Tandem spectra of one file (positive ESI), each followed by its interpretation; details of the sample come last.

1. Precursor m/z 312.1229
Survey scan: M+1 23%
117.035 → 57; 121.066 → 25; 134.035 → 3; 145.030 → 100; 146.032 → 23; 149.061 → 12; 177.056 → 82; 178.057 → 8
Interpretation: The ion is C18H18NO4+. RT = 0.3 min CE 20.
Peak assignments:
- 117.035: C8H5O+
- 121.066: C8H9O+
- 145.030: C9H5O2+
- 149.061: C9H9O2+
- 177.056: C10H9O3+

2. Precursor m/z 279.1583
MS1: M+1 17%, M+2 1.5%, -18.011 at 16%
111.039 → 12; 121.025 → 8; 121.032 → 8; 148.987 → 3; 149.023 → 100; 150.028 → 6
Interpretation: C16H23O4+; most likely C16H22O4 as [M+H]+. No structure assigned. Class: Benzene and substituted derivatives. RT = 3.1 min CE 20.
Possible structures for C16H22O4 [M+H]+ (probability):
- Dibutyl phthalate, CCCCOC(=O)c1ccccc1C(=O)OCCCC 0.49
- Diisobutyl phthalate, CC(C)COC(=O)c1ccccc1C(=O)OCC(C)C 0.06
- not listed 0.45
Peak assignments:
- 149.023: C8H5O3+

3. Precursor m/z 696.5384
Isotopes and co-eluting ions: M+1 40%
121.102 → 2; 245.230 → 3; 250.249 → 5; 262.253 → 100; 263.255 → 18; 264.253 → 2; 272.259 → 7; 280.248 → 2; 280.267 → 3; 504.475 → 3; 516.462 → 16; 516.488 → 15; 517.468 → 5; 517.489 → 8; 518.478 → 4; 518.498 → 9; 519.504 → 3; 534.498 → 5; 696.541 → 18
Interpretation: The ion is C40H74NO8+. Class: Sphingolipids. RT = 3.8 min CE 20.
Peak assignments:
- 262.253: C18H32N+
- 272.259: C16H34NO2+
- 516.462: C30H62NO5+
- 518.478: C30H64NO5+
- 518.498: C34H64NO2+
- 534.498: C38H64N+
- 696.541: C40H74NO8+ (precursor)

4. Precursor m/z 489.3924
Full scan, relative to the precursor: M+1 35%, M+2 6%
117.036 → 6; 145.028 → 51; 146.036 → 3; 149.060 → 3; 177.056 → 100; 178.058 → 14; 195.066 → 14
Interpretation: The ion is C31H53O4+. Class: Cinnamic acids and derivatives. RT = 4.5 min CE 20.
Peak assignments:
- 145.028: C9H5O2+
- 177.056: C10H9O3+
- 195.066: C10H11O4+

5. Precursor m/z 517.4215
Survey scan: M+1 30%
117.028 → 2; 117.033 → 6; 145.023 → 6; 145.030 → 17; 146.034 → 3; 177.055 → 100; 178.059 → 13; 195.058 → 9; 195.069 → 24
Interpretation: The ion is C33H57O4+. Class: Cinnamic acids and derivatives. RT = 5.0 min CE 20.
Peak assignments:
- 117.033: C8H5O+
- 145.030: C9H5O2+
- 177.055: C10H9O3+

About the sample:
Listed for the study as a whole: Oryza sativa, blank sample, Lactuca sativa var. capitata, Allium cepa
Acquired on: Waters Xevo G2 Q-Tof
Run details: tissue: subterranean tuber epidermis; cultivar: Danshaku; organism: Solanum tuberosum
Data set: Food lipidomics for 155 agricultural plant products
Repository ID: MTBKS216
